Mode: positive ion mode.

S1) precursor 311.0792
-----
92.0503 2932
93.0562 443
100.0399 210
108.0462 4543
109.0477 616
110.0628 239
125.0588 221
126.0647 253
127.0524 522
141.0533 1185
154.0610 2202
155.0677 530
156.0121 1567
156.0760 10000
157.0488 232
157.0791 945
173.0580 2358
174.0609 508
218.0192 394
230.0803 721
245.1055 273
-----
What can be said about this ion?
Sulfadimethoxine, C12H14N4O4S, [M+H]+, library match (level 2). SMILES c1(NS(=O)(=O)c2ccc(N)cc2)cc(OC)nc(OC)n1 Could also be Sulfadoxine (COc1ncnc(NS(=O)(=O)c2ccc(N)cc2)c1OC). Retention 4.3 min.
Assigned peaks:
- 173.0580 C9H7N3O+•
- 156.0760 C6H10N3O2+ (loss of C6H5NO2S)
- 156.0121 C6H6NO2S+ (loss of C6H9N3O2)
- 154.0610 C6H8N3O2+ (loss of C6H7NO2S)
- 141.0533 C5H7N3O2+•
- 92.0503 C6H6N+

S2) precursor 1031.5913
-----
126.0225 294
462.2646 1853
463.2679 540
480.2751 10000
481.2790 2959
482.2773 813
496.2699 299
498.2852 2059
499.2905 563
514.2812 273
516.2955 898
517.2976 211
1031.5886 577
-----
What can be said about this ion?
Ion formula C52H91N2O14S2+; adduct and structure open. Likely class: Steroids and steroid derivatives. Retention 4.3 min.
Assigned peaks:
- 1031.5886 C52H91N2O14S2+ (precursor)
- 462.2646 C29H36NO4+

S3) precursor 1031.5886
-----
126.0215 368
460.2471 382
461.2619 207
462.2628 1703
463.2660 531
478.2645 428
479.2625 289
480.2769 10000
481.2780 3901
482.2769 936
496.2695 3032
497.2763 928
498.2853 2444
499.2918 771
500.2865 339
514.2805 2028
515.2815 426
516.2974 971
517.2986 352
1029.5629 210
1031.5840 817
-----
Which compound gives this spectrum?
Ion formula C52H91N2O14S2+; adduct and structure open. Retention 4.5 min.

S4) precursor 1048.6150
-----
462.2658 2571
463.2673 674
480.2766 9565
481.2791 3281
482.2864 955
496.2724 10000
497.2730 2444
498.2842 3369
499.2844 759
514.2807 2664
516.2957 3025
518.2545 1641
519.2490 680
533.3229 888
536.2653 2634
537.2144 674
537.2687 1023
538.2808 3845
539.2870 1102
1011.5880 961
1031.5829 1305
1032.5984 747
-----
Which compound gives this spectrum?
Ion formula C52H94N3O14S2+; adduct and structure open. Another ion of the same compound would help confirm this. Retention 4.5 min.

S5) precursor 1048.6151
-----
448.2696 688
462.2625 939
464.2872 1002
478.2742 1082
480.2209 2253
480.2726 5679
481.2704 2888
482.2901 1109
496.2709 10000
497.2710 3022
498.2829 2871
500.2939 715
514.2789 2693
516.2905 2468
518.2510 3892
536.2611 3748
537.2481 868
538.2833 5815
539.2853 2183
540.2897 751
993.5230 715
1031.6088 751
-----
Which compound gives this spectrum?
Ion formula C52H94N3O14S2+; adduct and structure open. Another ion of the same compound would help confirm this. Retention 4.5 min.

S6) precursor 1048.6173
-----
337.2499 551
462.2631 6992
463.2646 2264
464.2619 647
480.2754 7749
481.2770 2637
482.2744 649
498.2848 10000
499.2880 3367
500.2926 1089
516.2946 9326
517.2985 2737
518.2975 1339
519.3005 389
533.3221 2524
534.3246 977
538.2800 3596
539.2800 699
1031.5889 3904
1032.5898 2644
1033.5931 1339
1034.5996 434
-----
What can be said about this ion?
Ion formula C52H94N3O14S2+; adduct and structure open. Another ion of the same compound would help confirm this. Retention 4.7 min.
Assigned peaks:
- 1034.5996 C51H92N3O14S2+ (loss of CH2)
- 1033.5931 C51H91N3O14S2+•
- 1032.5898 C51H90N3O14S2+ (loss of CH4)
- 1031.5889 C52H91N2O14S2+ (loss of NH3)
- 337.2499 C19H33N2O3+

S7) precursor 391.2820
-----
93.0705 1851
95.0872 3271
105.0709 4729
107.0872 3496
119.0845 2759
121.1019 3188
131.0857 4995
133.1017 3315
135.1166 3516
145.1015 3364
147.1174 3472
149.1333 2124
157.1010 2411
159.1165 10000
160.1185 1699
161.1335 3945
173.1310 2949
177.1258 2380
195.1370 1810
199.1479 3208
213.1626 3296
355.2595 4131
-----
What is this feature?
Ion C24H39O4+, likely [M+H]+ of C24H38O4; structure open. Retention 5.2 min.
Ranked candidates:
- 0.16 CC(CCC(=O)O)C1CCC2C3CC(=O)C4CC(O)CCC4(C)C3CCC12C as [M+H]+
- 0.06 3beta,7beta-Dihydroxychol-5-en-24-oic Acid, CC(CCC(=O)O)C1CCC2C3C(O)C=C4CC(O)CCC4(C)C3CCC12C as [M+H]+
- 0.04 Muricholic acid, CC(CCC(=O)O)C1CCC2C3C(O)C(O)C4CC(O)CCC4(C)C3CCC12C as [M+H-H2O]+
- 0.04 12alpha-hydroxy-3-oxo-5beta-cholan-24-oate, CC(CCC(=O)O)C1CCC2C3CCC4CC(=O)CCC4(C)C3CC(O)C12C as [M+H]+
- 0.70 other
Assigned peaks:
- 199.1479 C15H19+ (loss of C9H20O4)
- 161.1335 C12H17+
- 159.1165 C12H15+
- 157.1010 C12H13+
- 149.1333 C11H17+
- 147.1174 C11H15+
- 145.1015 C11H13+
- 135.1166 C10H15+
- 133.1017 C10H13+
- 131.0857 C10H11+
- 121.1019 C9H13+
- 105.0709 C8H9+
- 93.0705 C7H9+

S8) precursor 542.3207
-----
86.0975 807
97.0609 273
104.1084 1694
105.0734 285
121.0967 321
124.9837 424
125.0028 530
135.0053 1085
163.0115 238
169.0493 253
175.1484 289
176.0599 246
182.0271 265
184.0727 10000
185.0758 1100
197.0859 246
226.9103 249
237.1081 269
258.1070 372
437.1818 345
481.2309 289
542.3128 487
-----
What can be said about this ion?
lysophosphatidylcholine; LPC 20:5; C28H48NO7P; [M+H]+. The chain is known only by its carbons and double bonds. Retention 6.1 min.
Assigned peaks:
- 86.0975 C5H12N+

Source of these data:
Source: Mus musculus
MS platform: maXis 4G
Study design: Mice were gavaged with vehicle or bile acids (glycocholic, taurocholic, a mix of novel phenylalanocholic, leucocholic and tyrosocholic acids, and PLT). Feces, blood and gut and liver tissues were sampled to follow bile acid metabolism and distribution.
Material: gallbladder
Treatment: glycocholic acid gavage
Extract: methanol-water (7:3)
Title: Bile acids gavage experiment
MassIVE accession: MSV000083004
